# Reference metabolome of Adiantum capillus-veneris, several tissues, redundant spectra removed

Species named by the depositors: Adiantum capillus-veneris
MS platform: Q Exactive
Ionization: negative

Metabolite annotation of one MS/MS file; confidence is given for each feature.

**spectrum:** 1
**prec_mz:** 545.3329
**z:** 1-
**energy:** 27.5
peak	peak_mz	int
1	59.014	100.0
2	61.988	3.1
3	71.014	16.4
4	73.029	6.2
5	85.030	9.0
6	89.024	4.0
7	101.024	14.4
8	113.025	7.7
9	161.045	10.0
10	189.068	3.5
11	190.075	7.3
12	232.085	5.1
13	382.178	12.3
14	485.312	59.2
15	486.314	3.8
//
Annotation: The ion is C28H49O10-. Confidence 0.95.
Peak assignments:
- 485.312: C26H45O8- loss of C2H4O2
- 161.045: C6H9O5-
- 113.025: C5H5O3-
- 101.024: C4H5O3-
- 89.024: C3H5O3-
- 85.030: C4H5O2-
- 73.029: C3H5O2-
- 71.014: C3H3O2-
- 59.014: C2H3O2-

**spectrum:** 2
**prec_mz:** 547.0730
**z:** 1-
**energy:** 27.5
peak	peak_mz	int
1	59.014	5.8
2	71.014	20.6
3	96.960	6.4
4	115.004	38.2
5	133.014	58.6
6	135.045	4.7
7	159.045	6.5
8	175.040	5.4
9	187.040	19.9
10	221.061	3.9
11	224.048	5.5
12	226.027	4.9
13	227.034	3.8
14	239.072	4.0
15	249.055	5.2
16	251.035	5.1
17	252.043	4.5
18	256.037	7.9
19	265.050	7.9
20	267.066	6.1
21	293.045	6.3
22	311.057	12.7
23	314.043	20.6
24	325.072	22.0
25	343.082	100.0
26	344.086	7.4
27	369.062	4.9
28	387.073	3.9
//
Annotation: Likely formula C24H20O15 ([M-H]-, ion C24H19O15-). Confidence 0.99.
Peak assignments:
- 369.062: C19H13O8- loss of C5H6O7
- 343.082: C18H15O7-
- 325.072: C18H13O6-
- 314.043: C16H10O7-•
- 311.057: C17H11O6-
- 267.066: C16H11O4-
- 239.072: C15H11O3-
- 187.040: C11H7O3-
- 175.040: C10H7O3-
- 159.045: C10H7O2-
- 135.045: C8H7O2-
- 133.014: C4H5O5-
- 115.004: C4H3O4-
- 71.014: C3H3O2-
- 59.014: C2H3O2-

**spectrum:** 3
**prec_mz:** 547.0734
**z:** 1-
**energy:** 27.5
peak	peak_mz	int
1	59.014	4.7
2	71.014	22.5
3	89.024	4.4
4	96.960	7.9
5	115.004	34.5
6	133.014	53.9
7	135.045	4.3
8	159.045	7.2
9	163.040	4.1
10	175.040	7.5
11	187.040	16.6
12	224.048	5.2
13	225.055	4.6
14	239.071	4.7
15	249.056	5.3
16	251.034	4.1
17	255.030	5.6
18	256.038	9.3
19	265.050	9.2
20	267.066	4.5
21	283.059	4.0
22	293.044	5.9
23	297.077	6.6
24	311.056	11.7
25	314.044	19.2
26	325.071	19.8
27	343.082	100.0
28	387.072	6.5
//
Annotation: Likely formula C24H20O15 ([M-H]-, ion C24H19O15-). Confidence 0.99.
Peak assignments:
- 343.082: C18H15O7-
- 314.044: C16H10O7-•
- 297.077: C17H13O5-
- 267.066: C16H11O4-
- 249.056: C16H9O3-
- 187.040: C11H7O3-
- 175.040: C10H7O3-
- 163.040: C9H7O3-
- 159.045: C10H7O2-
- 135.045: C8H7O2-
- 133.014: C4H5O5-
- 115.004: C4H3O4-
- 89.024: C3H5O3-
- 71.014: C3H3O2-
- 59.014: C2H3O2-

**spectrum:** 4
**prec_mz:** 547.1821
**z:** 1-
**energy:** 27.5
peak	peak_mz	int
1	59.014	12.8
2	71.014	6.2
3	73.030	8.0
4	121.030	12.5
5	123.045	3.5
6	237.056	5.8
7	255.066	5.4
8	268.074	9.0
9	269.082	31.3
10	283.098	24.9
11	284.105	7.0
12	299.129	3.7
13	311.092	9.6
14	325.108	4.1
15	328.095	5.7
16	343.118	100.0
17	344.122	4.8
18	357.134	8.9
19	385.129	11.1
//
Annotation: Likely formula C27H32O12 ([M-H]-, ion C27H31O12-). Confidence 0.98.
Peak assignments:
- 385.129: C21H21O7- loss of C6H10O5
- 357.134: C20H21O6- loss of C7H10O6
- 343.118: C19H19O6-
- 283.098: C17H15O4-
- 269.082: C16H13O4-
- 255.066: C15H11O4-
- 237.056: C15H9O3-
- 121.030: C7H5O2-
- 73.030: C3H5O2-
- 71.014: C3H3O2-
- 59.014: C2H3O2-

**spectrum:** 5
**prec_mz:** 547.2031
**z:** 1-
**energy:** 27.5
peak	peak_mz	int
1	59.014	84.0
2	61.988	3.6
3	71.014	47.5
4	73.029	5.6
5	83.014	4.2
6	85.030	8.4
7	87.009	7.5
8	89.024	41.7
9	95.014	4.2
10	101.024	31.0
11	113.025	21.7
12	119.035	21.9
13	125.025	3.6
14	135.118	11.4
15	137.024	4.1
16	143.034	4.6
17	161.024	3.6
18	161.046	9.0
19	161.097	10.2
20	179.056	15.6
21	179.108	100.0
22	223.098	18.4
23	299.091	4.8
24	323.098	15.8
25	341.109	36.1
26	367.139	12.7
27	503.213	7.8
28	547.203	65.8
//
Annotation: Likely formula C24H36O14 ([M-H]-, ion C24H35O14-). Confidence 0.96.
Peak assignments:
- 547.203: C24H35O14- precursor
- 341.109: C12H21O11-
- 223.098: C12H15O4-
- 179.108: C11H15O2-
- 179.056: C6H11O6-
- 161.097: C11H13O-
- 161.046: C6H9O5-
- 143.034: C6H7O4-
- 137.024: C7H5O3-
- 135.118: C10H15-
- 119.035: C4H7O4-
- 113.025: C5H5O3-
- 101.024: C4H5O3-
- 95.014: C5H3O2-
- 89.024: C3H5O3-
- 87.009: C3H3O3-
- 85.030: C4H5O2-
- 83.014: C4H3O2-
- 73.029: C3H5O2-
- 71.014: C3H3O2-
- 59.014: C2H3O2-

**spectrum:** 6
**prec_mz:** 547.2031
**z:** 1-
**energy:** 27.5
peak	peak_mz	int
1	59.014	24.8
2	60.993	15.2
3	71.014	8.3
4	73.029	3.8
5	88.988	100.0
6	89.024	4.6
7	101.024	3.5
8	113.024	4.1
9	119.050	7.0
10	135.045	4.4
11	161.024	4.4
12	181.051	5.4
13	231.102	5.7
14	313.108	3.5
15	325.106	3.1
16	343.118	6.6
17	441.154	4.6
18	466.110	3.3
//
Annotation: The ion is C24H35O14-. Confidence 0.98.
Peak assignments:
- 181.051: C9H9O4-
- 161.024: C9H5O3-
- 135.045: C8H7O2-
- 119.050: C8H7O-
- 113.024: C5H5O3-
- 89.024: C3H5O3-
- 88.988: C2HO4-
- 71.014: C3H3O2-
- 60.993: CHO3-
- 59.014: C2H3O2-

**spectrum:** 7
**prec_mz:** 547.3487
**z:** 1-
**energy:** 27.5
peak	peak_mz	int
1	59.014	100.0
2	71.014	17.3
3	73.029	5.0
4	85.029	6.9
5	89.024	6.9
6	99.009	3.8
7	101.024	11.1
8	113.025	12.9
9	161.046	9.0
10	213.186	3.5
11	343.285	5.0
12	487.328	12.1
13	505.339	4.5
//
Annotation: The ion is C28H51O10-. Confidence 0.99.
Peak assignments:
- 505.339: C26H49O9- loss of C2H2O
- 487.328: C26H47O8- loss of C2H4O2
- 161.046: C6H9O5-
- 113.025: C5H5O3-
- 101.024: C4H5O3-
- 89.024: C3H5O3-
- 85.029: C4H5O2-
- 73.029: C3H5O2-
- 71.014: C3H3O2-
- 59.014: C2H3O2-

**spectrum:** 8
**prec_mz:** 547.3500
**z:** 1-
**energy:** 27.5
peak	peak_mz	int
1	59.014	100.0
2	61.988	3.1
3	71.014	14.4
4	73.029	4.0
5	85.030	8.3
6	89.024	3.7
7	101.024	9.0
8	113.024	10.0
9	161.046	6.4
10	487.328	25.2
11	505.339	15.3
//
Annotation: The ion is C28H51O10-. Confidence 0.99.
Peak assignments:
- 505.339: C26H49O9- loss of C2H2O
- 487.328: C26H47O8- loss of C2H4O2
- 161.046: C6H9O5-
- 113.024: C5H5O3-
- 101.024: C4H5O3-
- 85.030: C4H5O2-
- 73.029: C3H5O2-
- 71.014: C3H3O2-
- 59.014: C2H3O2-

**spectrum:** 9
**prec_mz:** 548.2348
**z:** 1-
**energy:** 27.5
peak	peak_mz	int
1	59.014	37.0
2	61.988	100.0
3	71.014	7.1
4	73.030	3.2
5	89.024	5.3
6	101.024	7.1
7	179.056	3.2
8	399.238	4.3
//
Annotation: Best ion formula, uncertain: C24H38NO13-. Confidence 0.57.
Peak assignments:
- 101.024: C4H5O3-
- 89.024: C3H5O3-
- 71.014: C3H3O2-
- 59.014: C2H3O2-

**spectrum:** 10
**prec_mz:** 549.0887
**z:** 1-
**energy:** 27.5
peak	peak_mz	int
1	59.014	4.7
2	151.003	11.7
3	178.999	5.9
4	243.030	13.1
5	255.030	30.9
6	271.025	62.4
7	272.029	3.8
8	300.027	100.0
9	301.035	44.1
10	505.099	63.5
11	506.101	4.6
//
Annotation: Likely formula C24H22O15 ([M-H]-, ion C24H21O15-). Likely class: Flavonoids. Confidence 0.99.
Peak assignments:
- 505.099: C23H21O13- loss of CO2
- 300.027: C15H8O7-•
- 243.030: C13H7O5-
- 59.014: C2H3O2-
Chance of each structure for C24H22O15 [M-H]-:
- Quercetin 3-O-malonylglucoside, O=C(O)CC(=O)OCC1OC(Oc2c(-c3ccc(O)c(O)c3)oc3cc(O)cc(O)c3c2=O)C(O)C(O)C1O: 0.30
- O=C(O)CC(=O)OC1C(Oc2c(-c3ccc(O)c(O)c3)oc3cc(O)cc(O)c3c2=O)OC(CO)C(O)C1O: 0.08
- O=C(O)CC(=O)OC1C(O)C(CO)OC(Oc2c(-c3ccc(O)c(O)c3)oc3cc(O)cc(O)c3c2=O)C1O: 0.06
- none of these: 0.56

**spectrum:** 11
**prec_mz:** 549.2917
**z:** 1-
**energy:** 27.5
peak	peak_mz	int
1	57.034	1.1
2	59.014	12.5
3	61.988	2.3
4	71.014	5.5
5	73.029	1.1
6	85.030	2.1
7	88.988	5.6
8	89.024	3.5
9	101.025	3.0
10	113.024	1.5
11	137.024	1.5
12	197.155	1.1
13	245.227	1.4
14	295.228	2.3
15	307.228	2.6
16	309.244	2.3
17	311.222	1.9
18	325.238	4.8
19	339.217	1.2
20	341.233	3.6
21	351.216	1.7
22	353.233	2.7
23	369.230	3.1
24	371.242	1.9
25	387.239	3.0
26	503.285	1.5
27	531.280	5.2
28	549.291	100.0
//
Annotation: The ion is C26H45O12-. Confidence 0.93.
Peak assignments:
- 549.291: C26H45O12- precursor
- 387.239: C20H35O7- loss of C6H10O5
- 369.230: C20H33O6- loss of C6H12O6
- 309.244: C19H33O3-
- 307.228: C19H31O3-
- 295.228: C18H31O3-
- 245.227: C18H29-
- 197.155: C12H21O2-
- 137.024: C7H5O3-
- 113.024: C5H5O3-
- 101.025: C4H5O3-
- 89.024: C3H5O3-
- 88.988: C2HO4-
- 85.030: C4H5O2-
- 73.029: C3H5O2-
- 71.014: C3H3O2-
- 59.014: C2H3O2-
- 57.034: C3H5O-

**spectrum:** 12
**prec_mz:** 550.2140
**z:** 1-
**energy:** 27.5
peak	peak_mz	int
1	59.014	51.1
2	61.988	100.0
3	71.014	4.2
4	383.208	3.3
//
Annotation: Level 4: C23H36NO14-.
Peak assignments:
- 71.014: C3H3O2-
- 59.014: C2H3O2-

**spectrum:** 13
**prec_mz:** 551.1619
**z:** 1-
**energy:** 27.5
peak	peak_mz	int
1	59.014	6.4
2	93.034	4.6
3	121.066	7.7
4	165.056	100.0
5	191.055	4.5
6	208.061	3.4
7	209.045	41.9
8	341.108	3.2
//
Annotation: The ion is C22H31O16-. Confidence 0.93.
Peak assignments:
- 209.045: C10H9O5-
- 165.056: C9H9O3-
- 121.066: C8H9O-
- 93.034: C6H5O-
- 59.014: C2H3O2-
Chance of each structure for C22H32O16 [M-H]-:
- O=C(OC1OC(CO)C(O)C(O)C1O)C1=COC(OC2OC(CO)C(O)C(O)C2O)C2C(C(=O)O)CCC12: 0.11
- none of these: 0.89

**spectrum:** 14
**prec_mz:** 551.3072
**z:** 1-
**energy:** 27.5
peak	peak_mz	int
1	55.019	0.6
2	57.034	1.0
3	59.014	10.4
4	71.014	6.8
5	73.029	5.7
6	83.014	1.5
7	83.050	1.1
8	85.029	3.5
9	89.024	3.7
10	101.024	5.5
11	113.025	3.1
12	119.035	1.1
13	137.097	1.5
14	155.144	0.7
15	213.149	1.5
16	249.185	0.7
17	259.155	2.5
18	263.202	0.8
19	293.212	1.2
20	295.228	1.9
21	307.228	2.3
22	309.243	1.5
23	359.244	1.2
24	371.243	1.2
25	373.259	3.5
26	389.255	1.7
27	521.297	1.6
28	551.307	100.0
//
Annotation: Likely formula C26H48O12 ([M-H]-, ion C26H47O12-). Likely class: Fatty Acyls. Confidence 0.93.
Peak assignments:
- 551.307: C26H47O12- precursor
- 521.297: C25H45O11- loss of CH2O
- 389.255: C20H37O7- loss of C6H10O5
- 359.244: C19H35O6- loss of C7H12O6
- 307.228: C19H31O3-
- 295.228: C18H31O3-
- 263.202: C17H27O2-
- 259.155: C13H23O5-
- 155.144: C10H19O-
- 137.097: C9H13O-
- 119.035: C4H7O4-
- 113.025: C5H5O3-
- 101.024: C4H5O3-
- 89.024: C3H5O3-
- 85.029: C4H5O2-
- 83.050: C5H7O-
- 83.014: C4H3O2-
- 73.029: C3H5O2-
- 71.014: C3H3O2-
- 59.014: C2H3O2-
- 57.034: C3H5O-
- 55.019: C3H3O-

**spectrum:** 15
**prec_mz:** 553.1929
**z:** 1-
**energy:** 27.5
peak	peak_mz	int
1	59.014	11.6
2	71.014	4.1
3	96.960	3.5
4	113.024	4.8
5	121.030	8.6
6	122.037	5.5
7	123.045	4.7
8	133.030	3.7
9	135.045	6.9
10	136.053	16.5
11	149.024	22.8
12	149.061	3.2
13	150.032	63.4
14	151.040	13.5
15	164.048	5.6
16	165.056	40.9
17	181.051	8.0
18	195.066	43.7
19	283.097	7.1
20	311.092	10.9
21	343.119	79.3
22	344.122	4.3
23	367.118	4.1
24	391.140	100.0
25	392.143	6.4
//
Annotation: Likely formula C26H34O13 ([M-H]-, ion C26H33O13-). Likely class: Lignan glycosides. Confidence 1.00.
Peak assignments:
- 391.140: C20H23O8- loss of C6H10O5
- 343.119: C19H19O6-
- 195.066: C10H11O4-
- 181.051: C9H9O4-
- 165.056: C9H9O3-
- 151.040: C8H7O3-
- 150.032: C8H6O3-•
- 149.024: C8H5O3-
- 136.053: C8H8O2-•
- 135.045: C8H7O2-
- 123.045: C7H7O2-
- 121.030: C7H5O2-
- 113.024: C5H5O3-
- 71.014: C3H3O2-
- 59.014: C2H3O2-

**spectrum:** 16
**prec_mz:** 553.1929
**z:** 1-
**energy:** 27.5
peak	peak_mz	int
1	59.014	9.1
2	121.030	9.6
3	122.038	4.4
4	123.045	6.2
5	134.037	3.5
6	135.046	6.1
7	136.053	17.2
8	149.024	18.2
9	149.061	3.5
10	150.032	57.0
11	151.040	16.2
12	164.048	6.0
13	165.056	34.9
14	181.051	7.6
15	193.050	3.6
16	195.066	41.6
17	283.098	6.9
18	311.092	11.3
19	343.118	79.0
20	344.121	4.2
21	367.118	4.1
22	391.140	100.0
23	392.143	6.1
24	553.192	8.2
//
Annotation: Likely formula C26H34O13 ([M-H]-, ion C26H33O13-). Likely class: Lignan glycosides. Confidence 1.00.
Peak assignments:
- 553.192: C26H33O13- precursor
- 391.140: C20H23O8- loss of C6H10O5
- 343.118: C19H19O6-
- 311.092: C18H15O5-
- 283.098: C17H15O4-
- 195.066: C10H11O4-
- 181.051: C9H9O4-
- 165.056: C9H9O3-
- 151.040: C8H7O3-
- 150.032: C8H6O3-•
- 149.024: C8H5O3-
- 136.053: C8H8O2-•
- 135.046: C8H7O2-
- 123.045: C7H7O2-
- 121.030: C7H5O2-
- 59.014: C2H3O2-

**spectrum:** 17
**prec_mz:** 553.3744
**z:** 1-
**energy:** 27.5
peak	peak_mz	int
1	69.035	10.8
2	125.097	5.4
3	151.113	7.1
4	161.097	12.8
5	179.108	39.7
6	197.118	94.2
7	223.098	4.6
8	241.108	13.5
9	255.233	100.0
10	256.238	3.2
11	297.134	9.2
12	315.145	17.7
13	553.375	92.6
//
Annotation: The ion is C31H53O8-. Confidence 0.99.
Peak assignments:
- 553.375: C31H53O8- precursor
- 315.145: C15H23O7-
- 297.134: C15H21O6-
- 255.233: C16H31O2-
- 241.108: C12H17O5-
- 223.098: C12H15O4-
- 197.118: C11H17O3-
- 179.108: C11H15O2-
- 161.097: C11H13O-
- 151.113: C10H15O-
- 125.097: C8H13O-
- 69.035: C4H5O-

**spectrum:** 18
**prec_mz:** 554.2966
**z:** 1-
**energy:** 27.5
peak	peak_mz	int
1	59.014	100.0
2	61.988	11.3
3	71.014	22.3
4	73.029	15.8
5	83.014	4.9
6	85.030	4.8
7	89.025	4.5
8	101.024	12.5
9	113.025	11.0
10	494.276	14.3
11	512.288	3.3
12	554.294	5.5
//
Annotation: The ion is C28H44NO10-. Confidence 0.98.
Peak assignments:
- 554.294: C28H44NO10- precursor
- 494.276: C26H40NO8- loss of C2H4O2
- 113.025: C5H5O3-
- 101.024: C4H5O3-
- 89.025: C3H5O3-
- 85.030: C4H5O2-
- 83.014: C4H3O2-
- 73.029: C3H5O2-
- 71.014: C3H3O2-
- 59.014: C2H3O2-

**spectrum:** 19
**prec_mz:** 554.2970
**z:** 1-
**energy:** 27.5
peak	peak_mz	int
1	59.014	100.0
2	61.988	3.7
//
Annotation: Likely formula C28H45NO10 ([M-H]-, ion C28H44NO10-). Confidence 0.97.
Peak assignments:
- 59.014: C2H3O2-

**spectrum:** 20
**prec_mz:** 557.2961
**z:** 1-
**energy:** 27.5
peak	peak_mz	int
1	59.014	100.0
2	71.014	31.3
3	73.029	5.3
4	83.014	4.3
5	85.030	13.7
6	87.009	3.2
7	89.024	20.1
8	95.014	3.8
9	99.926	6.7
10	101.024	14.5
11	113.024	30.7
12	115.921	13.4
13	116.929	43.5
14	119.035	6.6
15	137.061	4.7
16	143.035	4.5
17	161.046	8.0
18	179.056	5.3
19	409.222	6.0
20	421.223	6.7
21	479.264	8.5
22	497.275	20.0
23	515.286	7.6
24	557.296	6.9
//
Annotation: The ion is C28H45O11-. Confidence 0.96.
Peak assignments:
- 557.296: C28H45O11- precursor
- 515.286: C26H43O10- loss of C2H2O
- 497.275: C26H41O9- loss of C2H4O2
- 179.056: C6H11O6-
- 161.046: C6H9O5-
- 143.035: C6H7O4-
- 137.061: C8H9O2-
- 119.035: C4H7O4-
- 113.024: C5H5O3-
- 101.024: C4H5O3-
- 89.024: C3H5O3-
- 85.030: C4H5O2-
- 83.014: C4H3O2-
- 73.029: C3H5O2-
- 71.014: C3H3O2-
- 59.014: C2H3O2-
